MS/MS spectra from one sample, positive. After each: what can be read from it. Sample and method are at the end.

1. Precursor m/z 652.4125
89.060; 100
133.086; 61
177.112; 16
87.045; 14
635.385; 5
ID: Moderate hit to HO-PEG14-OH, OCCOCCOCCOCCOCCOCCOCCOCCOCCOCCOCCOCCOCCOCCO; C28H58O15 as [M+NH4]+. The formula is firmer than the structure. Retention time: 4.5 min.
Peak formulas, by exact mass: 87.045 C4H7O2+; 89.060 C4H9O2+; 133.086 C6H13O3+; 177.112 C8H17O4+

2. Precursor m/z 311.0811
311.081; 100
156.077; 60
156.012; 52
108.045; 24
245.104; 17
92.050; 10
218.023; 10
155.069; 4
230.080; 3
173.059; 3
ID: Neutral formula C12H14N4O4S ([M+H]+); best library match Sulfadimethoxine, SMILES n1c(NS(=O)(=O)c2ccc(N)cc2)cc(OC)nc1OC. (Benzene and substituted derivatives). Retention time: 5.6 min.
Peak formulas, by exact mass: 92.050 C6H6N+ (*c1ccc(N)cc1); 108.045 C6H6NO+; 156.012 C6H6NO2S+ (*S(=O)(=O)c1ccc(N)cc1); 156.077 C6H10N3O2+ (*Nc1cc(OC)nc(OC)n1); 218.023 C6H8N3O4S+ (*S(=O)(=O)Nc1cc(OC)nc(OC)n1); 245.104 C12H13N4O2+; 311.081 precursor

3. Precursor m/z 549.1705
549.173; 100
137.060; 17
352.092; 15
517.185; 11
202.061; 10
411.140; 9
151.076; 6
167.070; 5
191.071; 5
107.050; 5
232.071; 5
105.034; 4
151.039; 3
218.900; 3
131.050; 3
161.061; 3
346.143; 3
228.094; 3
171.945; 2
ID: Not annotated. Retention time: 6.2 min.

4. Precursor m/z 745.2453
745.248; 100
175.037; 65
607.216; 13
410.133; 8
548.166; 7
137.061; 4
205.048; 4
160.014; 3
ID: Unassigned. Retention time: 6.2 min.

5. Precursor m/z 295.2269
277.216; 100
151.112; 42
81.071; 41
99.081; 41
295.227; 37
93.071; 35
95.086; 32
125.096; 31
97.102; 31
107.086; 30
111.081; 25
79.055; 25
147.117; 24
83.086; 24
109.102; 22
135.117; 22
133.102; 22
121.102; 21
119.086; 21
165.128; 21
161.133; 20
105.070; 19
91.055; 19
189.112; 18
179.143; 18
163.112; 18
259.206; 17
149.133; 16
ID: Ion formula C18H31O3+; adduct and structure open. (p = 1.00). Retention time: 6.7 min.
Peak formulas, by exact mass: 79.055 C6H7+; 81.071 C6H9+; 83.086 C6H11+; 91.055 C7H7+; 93.071 C7H9+; 95.086 C7H11+; 97.102 C7H13+; 99.081 C6H11O+; 105.070 C8H9+; 107.086 C8H11+; 109.102 C8H13+; 111.081 C7H11O+; 119.086 C9H11+; 121.102 C9H13+; 125.096 C8H13O+; 133.102 C10H13+; 135.117 C10H15+; 147.117 C11H15+; 149.133 C11H17+; 151.112 C10H15O+; 161.133 C12H17+; 163.112 C11H15O+; 165.128 C11H17O+; 179.143 C12H19O+; 259.206 C18H27O+; 277.216 C18H29O2+; 295.227 precursor

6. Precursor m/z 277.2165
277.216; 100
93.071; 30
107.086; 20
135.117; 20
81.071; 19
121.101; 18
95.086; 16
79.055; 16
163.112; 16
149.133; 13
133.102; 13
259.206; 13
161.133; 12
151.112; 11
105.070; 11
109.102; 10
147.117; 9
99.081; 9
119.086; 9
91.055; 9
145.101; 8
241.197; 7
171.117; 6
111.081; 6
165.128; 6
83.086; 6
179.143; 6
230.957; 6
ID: Ion formula C18H29O2+; adduct and structure open. (p = 1.00) Co-elutes with scan 5, which gives this ion as a fragment: possibly formed in the source. Retention time: 6.7 min.
Peak formulas, by exact mass: 79.055 C6H7+; 81.071 C6H9+; 83.086 C6H11+; 91.055 C7H7+; 93.071 C7H9+; 95.086 C7H11+; 99.081 C6H11O+; 105.070 C8H9+; 107.086 C8H11+; 109.102 C8H13+; 111.081 C7H11O+; 119.086 C9H11+; 121.101 C9H13+; 133.102 C10H13+; 135.117 C10H15+; 145.101 C11H13+; 147.117 C11H15+; 149.133 C11H17+; 151.112 C10H15O+; 161.133 C12H17+; 163.112 C11H15O+; 165.128 C11H17O+; 179.143 C12H19O+; 241.197 C18H25+; 259.206 C18H27O+; 277.216 precursor

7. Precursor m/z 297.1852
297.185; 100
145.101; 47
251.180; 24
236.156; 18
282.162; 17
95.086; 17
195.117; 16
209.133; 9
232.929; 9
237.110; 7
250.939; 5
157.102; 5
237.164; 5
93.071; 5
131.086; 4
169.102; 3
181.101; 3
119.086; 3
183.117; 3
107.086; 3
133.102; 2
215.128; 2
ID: Ion formula C20H25O2+; adduct and structure open. Class: Prenol lipids. (p = 1.00). Retention time: 7.0 min.
Peak formulas, by exact mass: 93.071 C7H9+; 95.086 C7H11+; 107.086 C8H11+; 119.086 C9H11+; 131.086 C10H11+; 133.102 C10H13+; 145.101 C11H13+; 157.102 C12H13+; 169.102 C13H13+; 181.101 C14H13+; 183.117 C14H15+; 195.117 C15H15+; 209.133 C16H17+; 236.156 C18H20+•; 237.164 C18H21+; 251.180 C19H23+; 282.162 C19H22O2+•; 297.185 precursor

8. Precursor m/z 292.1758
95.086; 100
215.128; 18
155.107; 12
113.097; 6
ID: Ion formula C13H26NO6+; adduct and structure open. Class: Carboxylic acids and derivatives. (p = 1.00). Retention time: 7.0 min.
Peak formulas, by exact mass: 95.086 C7H11+; 113.097 C7H13O+; 155.107 C9H15O2+; 215.128 C11H19O4+

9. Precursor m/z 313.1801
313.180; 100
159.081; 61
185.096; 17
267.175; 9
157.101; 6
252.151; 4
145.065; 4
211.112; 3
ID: Ion formula C20H25O3+; adduct and structure open. Class: Prenol lipids. (p = 1.00). Retention time: 7.2 min.
Peak formulas, by exact mass: 145.065 C10H9O+; 157.101 C12H13+; 159.081 C11H11O+; 185.096 C13H13O+; 211.112 C15H15O+; 267.175 C19H23O+; 313.180 precursor

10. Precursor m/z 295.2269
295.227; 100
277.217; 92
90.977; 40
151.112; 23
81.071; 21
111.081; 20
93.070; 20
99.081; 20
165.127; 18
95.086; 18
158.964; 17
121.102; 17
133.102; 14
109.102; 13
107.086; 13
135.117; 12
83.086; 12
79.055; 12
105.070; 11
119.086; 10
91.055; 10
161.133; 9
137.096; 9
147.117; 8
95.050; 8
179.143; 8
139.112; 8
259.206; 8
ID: Ion formula C18H31O3+; adduct and structure open. (p = 1.00). Retention time: 7.2 min.
Peak formulas, by exact mass: 79.055 C6H7+; 81.071 C6H9+; 83.086 C6H11+; 91.055 C7H7+; 93.070 C7H9+; 95.050 C6H7O+; 95.086 C7H11+; 99.081 C6H11O+; 105.070 C8H9+; 107.086 C8H11+; 109.102 C8H13+; 111.081 C7H11O+; 119.086 C9H11+; 121.102 C9H13+; 133.102 C10H13+; 135.117 C10H15+; 137.096 C9H13O+; 139.112 C9H15O+; 147.117 C11H15+; 151.112 C10H15O+; 161.133 C12H17+; 165.127 C11H17O+; 179.143 C12H19O+; 259.206 C18H27O+; 277.217 C18H29O2+; 295.227 precursor

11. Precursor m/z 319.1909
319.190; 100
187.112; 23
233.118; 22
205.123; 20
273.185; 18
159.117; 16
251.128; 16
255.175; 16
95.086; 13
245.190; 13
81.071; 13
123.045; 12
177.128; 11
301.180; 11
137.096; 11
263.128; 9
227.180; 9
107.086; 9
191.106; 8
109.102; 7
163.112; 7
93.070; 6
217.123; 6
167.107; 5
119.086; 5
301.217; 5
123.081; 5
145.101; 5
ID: Ion formula C19H27O4+; adduct and structure open. (p = 1.00). Retention time: 7.2 min.
Peak formulas, by exact mass: 81.071 C6H9+; 93.070 C7H9+; 95.086 C7H11+; 107.086 C8H11+; 109.102 C8H13+; 119.086 C9H11+; 123.045 C7H7O2+; 123.081 C8H11O+; 137.096 C9H13O+; 145.101 C11H13+; 159.117 C12H15+; 163.112 C11H15O+; 167.107 C10H15O2+; 177.128 C12H17O+; 187.112 C13H15O+; 191.106 C12H15O2+; 205.123 C13H17O2+; 217.123 C14H17O2+; 227.180 C17H23+; 233.118 C14H17O3+; 245.190 C17H25O+; 251.128 C14H19O4+; 255.175 C18H23O+; 273.185 C18H25O2+; 301.180 C19H25O3+; 319.190 precursor

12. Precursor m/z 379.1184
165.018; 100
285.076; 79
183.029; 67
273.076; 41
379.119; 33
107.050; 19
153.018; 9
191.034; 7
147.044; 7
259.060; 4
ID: C22H19O6+; most likely C22H18O6 as [M+H]+. No structure assigned. Class: Diarylheptanoids. (p = 1.00). Retention time: 7.6 min.
Chance of each structure for C22H18O6 [M+H]+: Phelligrin A, O=C1CC(c2ccc(O)cc2)Oc2cc(O)c(Cc3ccccc3O)c(O)c21, p=7%; O=C1CC(c2ccc(O)cc2)Oc2c(Cc3ccccc3O)c(O)cc(O)c21 (in silico), p=4%; not listed, p=89%
Peak formulas, by exact mass: 107.050 C7H7O+; 147.044 C9H7O2+; 153.018 C7H5O4+; 165.018 C8H5O4+; 183.029 C8H7O5+; 191.034 C10H7O4+; 259.060 C14H11O5+; 273.076 C15H13O5+; 285.076 C16H13O5+; 379.119 precursor

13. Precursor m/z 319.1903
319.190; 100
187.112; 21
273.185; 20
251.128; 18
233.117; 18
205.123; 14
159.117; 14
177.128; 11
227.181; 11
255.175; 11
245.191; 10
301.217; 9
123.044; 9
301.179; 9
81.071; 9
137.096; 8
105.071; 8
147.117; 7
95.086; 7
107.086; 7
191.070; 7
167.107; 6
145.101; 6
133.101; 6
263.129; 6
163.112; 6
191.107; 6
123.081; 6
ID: Ion formula C19H27O4+; adduct and structure open. (p = 1.00). Retention time: 7.6 min.
Peak formulas, by exact mass: 81.071 C6H9+; 95.086 C7H11+; 105.071 C8H9+; 107.086 C8H11+; 123.044 C7H7O2+; 123.081 C8H11O+; 133.101 C10H13+; 137.096 C9H13O+; 145.101 C11H13+; 147.117 C11H15+; 159.117 C12H15+; 163.112 C11H15O+; 167.107 C10H15O2+; 177.128 C12H17O+; 187.112 C13H15O+; 191.070 C11H11O3+; 191.107 C12H15O2+; 205.123 C13H17O2+; 227.181 C17H23+; 233.117 C14H17O3+; 245.191 C17H25O+; 251.128 C14H19O4+; 255.175 C18H23O+; 263.129 C15H19O4+; 273.185 C18H25O2+; 319.190 precursor

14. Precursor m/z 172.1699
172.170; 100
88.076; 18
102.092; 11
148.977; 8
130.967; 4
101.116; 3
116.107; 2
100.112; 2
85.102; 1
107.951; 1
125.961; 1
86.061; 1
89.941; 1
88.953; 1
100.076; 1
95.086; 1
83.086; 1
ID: C10H22NO+; most likely C10H21NO as [M+H]+. No structure assigned. (p = 0.98). Retention time: 7.9 min.
Chance of each structure for C10H21NO [M+H]+: Decanamide, CCCCCCCCCC(N)=O, p=12%; N,N-Dimethyloctanamide, CCCCCCCC(=O)N(C)C, p=7%; not listed, p=81%
Peak formulas, by exact mass: 83.086 C6H11+; 85.102 C6H13+; 86.061 C4H8NO+; 88.076 C4H10NO+; 95.086 C7H11+; 100.076 C5H10NO+; 100.112 C6H14N+; 102.092 C5H12NO+; 116.107 C6H14NO+; 172.170 precursor

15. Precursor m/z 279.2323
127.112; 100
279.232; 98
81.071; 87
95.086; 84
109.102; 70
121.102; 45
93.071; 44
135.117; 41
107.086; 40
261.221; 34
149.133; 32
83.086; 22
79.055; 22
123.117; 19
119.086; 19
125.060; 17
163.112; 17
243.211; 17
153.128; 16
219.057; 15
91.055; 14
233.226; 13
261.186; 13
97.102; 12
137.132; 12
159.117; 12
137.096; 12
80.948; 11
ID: Ion formula C18H31O2+; adduct and structure open. Class: Fatty Acyls. (p = 1.00). Retention time: 8.1 min.
Peak formulas, by exact mass: 79.055 C6H7+; 81.071 C6H9+; 83.086 C6H11+; 91.055 C7H7+; 93.071 C7H9+; 95.086 C7H11+; 97.102 C7H13+; 107.086 C8H11+; 109.102 C8H13+; 119.086 C9H11+; 121.102 C9H13+; 123.117 C9H15+; 125.060 C7H9O2+; 127.112 C8H15O+; 135.117 C10H15+; 137.096 C9H13O+; 137.132 C10H17+; 149.133 C11H17+; 153.128 C10H17O+; 163.112 C11H15O+; 233.226 C17H29+; 243.211 C18H27+; 261.221 C18H29O+; 279.232 precursor

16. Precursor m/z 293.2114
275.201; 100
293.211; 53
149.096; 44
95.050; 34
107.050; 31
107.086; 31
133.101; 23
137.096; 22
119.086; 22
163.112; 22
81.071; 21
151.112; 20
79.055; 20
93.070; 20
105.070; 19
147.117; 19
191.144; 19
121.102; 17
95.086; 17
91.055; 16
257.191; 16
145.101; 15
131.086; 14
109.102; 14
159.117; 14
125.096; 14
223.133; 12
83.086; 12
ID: Ion formula C18H29O3+; adduct and structure open. (p = 1.00). Retention time: 8.1 min.
Peak formulas, by exact mass: 79.055 C6H7+; 81.071 C6H9+; 83.086 C6H11+; 91.055 C7H7+; 93.070 C7H9+; 95.050 C6H7O+; 95.086 C7H11+; 105.070 C8H9+; 107.050 C7H7O+; 107.086 C8H11+; 109.102 C8H13+; 119.086 C9H11+; 121.102 C9H13+; 125.096 C8H13O+; 131.086 C10H11+; 133.101 C10H13+; 137.096 C9H13O+; 145.101 C11H13+; 147.117 C11H15+; 149.096 C10H13O+; 151.112 C10H15O+; 159.117 C12H15+; 163.112 C11H15O+; 191.144 C13H19O+; 223.133 C13H19O3+; 257.191 C18H25O+; 275.201 C18H27O2+; 293.211 precursor

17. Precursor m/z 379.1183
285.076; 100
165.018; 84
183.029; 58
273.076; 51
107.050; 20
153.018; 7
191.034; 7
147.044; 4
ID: Ion formula C22H19O6+; adduct and structure open. Class: Diarylheptanoids. (p = 1.00). Retention time: 8.2 min.
Peak formulas, by exact mass: 107.050 C7H7O+; 147.044 C9H7O2+; 153.018 C7H5O4+; 165.018 C8H5O4+; 183.029 C8H7O5+; 191.034 C10H7O4+; 273.076 C15H13O5+; 285.076 C16H13O5+

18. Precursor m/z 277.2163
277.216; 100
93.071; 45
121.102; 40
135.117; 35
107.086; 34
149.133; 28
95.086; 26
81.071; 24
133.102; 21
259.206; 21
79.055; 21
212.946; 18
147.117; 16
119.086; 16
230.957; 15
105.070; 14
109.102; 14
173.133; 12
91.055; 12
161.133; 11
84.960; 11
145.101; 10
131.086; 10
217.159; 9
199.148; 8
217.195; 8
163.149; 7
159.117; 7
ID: Ion formula C18H29O2+; adduct and structure open. (p = 1.00). Retention time: 8.2 min.
Peak formulas, by exact mass: 79.055 C6H7+; 81.071 C6H9+; 91.055 C7H7+; 93.071 C7H9+; 95.086 C7H11+; 105.070 C8H9+; 107.086 C8H11+; 109.102 C8H13+; 119.086 C9H11+; 121.102 C9H13+; 131.086 C10H11+; 133.102 C10H13+; 135.117 C10H15+; 145.101 C11H13+; 147.117 C11H15+; 149.133 C11H17+; 159.117 C12H15+; 161.133 C12H17+; 163.149 C12H19+; 173.133 C13H17+; 217.159 C15H21O+; 217.195 C16H25+; 259.206 C18H27O+; 277.216 precursor

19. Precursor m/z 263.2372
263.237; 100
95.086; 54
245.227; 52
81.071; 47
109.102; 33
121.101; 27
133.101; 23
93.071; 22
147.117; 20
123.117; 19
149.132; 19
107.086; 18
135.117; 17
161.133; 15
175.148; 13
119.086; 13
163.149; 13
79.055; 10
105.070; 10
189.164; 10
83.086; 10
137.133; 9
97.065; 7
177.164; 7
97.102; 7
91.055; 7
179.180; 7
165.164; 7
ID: Ion formula C18H31O+; adduct and structure open. (p = 1.00). Retention time: 8.4 min.
Peak formulas, by exact mass: 79.055 C6H7+; 81.071 C6H9+; 83.086 C6H11+; 91.055 C7H7+; 93.071 C7H9+; 95.086 C7H11+; 97.065 C6H9O+; 97.102 C7H13+; 105.070 C8H9+; 107.086 C8H11+; 109.102 C8H13+; 119.086 C9H11+; 121.101 C9H13+; 123.117 C9H15+; 133.101 C10H13+; 135.117 C10H15+; 137.133 C10H17+; 147.117 C11H15+; 149.132 C11H17+; 161.133 C12H17+; 163.149 C12H19+; 165.164 C12H21+; 175.148 C13H19+; 177.164 C13H21+; 179.180 C13H23+; 189.164 C14H21+; 245.227 C18H29+; 263.237 precursor

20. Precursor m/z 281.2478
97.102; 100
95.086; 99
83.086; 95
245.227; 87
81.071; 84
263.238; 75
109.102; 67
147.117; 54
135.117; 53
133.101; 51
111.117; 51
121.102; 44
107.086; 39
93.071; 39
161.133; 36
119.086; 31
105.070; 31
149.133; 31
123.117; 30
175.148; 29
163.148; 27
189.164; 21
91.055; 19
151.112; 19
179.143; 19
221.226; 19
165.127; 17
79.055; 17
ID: Ion formula C18H33O2+; adduct and structure open. (p = 1.00). Retention time: 8.4 min.
Peak formulas, by exact mass: 79.055 C6H7+; 81.071 C6H9+; 83.086 C6H11+; 91.055 C7H7+; 93.071 C7H9+; 95.086 C7H11+; 97.102 C7H13+; 105.070 C8H9+; 107.086 C8H11+; 109.102 C8H13+; 111.117 C8H15+; 119.086 C9H11+; 121.102 C9H13+; 123.117 C9H15+; 133.101 C10H13+; 135.117 C10H15+; 147.117 C11H15+; 149.133 C11H17+; 151.112 C10H15O+; 163.148 C12H19+; 165.127 C11H17O+; 179.143 C12H19O+; 221.226 C16H29+; 245.227 C18H29+; 263.238 C18H31O+

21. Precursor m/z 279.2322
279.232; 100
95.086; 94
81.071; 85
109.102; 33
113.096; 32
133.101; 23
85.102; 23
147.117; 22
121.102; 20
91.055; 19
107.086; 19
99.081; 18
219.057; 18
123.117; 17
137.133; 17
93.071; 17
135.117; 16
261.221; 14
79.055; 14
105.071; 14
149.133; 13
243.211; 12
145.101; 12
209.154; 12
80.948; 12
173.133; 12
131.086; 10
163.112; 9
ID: Ion formula C18H31O2+; adduct and structure open. (p = 1.00). Retention time: 8.7 min.
Peak formulas, by exact mass: 79.055 C6H7+; 81.071 C6H9+; 85.102 C6H13+; 91.055 C7H7+; 93.071 C7H9+; 95.086 C7H11+; 99.081 C6H11O+; 105.071 C8H9+; 107.086 C8H11+; 109.102 C8H13+; 113.096 C7H13O+; 121.102 C9H13+; 123.117 C9H15+; 131.086 C10H11+; 133.101 C10H13+; 135.117 C10H15+; 137.133 C10H17+; 145.101 C11H13+; 147.117 C11H15+; 149.133 C11H17+; 163.112 C11H15O+; 209.154 C13H21O2+; 243.211 C18H27+; 279.232 precursor

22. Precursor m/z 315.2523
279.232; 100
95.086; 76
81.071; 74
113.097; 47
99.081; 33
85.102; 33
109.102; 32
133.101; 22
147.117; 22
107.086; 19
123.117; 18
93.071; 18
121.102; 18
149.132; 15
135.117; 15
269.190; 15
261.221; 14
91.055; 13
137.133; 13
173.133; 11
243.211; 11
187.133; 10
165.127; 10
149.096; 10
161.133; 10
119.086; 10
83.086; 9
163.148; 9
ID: C18H35O4+; most likely C18H34O4 as [M+H]+. No structure assigned. (p = 0.79). Retention time: 8.7 min.
Chance of each structure for C18H34O4 [M+H]+: 18-hydroxy-(9,10)-epoxy-octadecanoate, O=C(O)CCCCCCCC1OC1CCCCCCCCO, p=10%; not listed, p=90%
Peak formulas, by exact mass: 81.071 C6H9+; 83.086 C6H11+; 85.102 C6H13+; 91.055 C7H7+; 93.071 C7H9+; 95.086 C7H11+; 99.081 C6H11O+; 107.086 C8H11+; 109.102 C8H13+; 113.097 C7H13O+; 119.086 C9H11+; 121.102 C9H13+; 123.117 C9H15+; 133.101 C10H13+; 135.117 C10H15+; 137.133 C10H17+; 147.117 C11H15+; 149.096 C10H13O+; 149.132 C11H17+; 161.133 C12H17+; 163.148 C12H19+; 165.127 C11H17O+; 173.133 C13H17+; 187.133 C10H19O3+; 279.232 C18H31O2+

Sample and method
Sample origin: Mus musculus
Acquired on: Q Exactive
Material: feces
Extract: methanol-water (4:1)
Health: healthy
Method: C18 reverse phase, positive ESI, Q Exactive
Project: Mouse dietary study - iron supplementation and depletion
